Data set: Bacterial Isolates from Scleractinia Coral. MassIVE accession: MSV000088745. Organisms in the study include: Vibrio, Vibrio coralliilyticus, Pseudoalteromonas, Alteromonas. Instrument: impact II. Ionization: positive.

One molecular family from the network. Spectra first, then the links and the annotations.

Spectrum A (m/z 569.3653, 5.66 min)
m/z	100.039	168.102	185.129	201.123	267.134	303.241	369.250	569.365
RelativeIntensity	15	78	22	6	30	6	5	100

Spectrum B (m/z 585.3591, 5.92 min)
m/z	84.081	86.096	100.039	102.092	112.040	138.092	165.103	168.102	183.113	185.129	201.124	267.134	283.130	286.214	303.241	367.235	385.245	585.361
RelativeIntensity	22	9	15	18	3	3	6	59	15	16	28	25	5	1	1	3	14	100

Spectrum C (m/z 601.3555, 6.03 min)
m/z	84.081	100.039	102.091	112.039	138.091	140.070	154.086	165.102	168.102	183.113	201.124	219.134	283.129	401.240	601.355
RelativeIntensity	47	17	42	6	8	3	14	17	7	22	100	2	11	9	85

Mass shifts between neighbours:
C = B +O (15.996)
B = A +O (15.994)

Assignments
C: C27H48N6O9, seen as [M+H]+. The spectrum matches deferrioxamine E, O=C1CCC(O)=NCCCCCN(O)C(=O)CCC(O)=NCCCCCN(O)C(=O)CCC(O)=NCCCCCN1O (MSI level 2). Class: Phenylpropanoids and polyketides > Macrolactams.
B: Likely formula C27H48N6O8 ([M+H]+, ion C27H49N6O8+). Class: Macrolactams.
A: Likely formula C27H48N6O7 ([M+H]+, ion C27H49N6O7+).
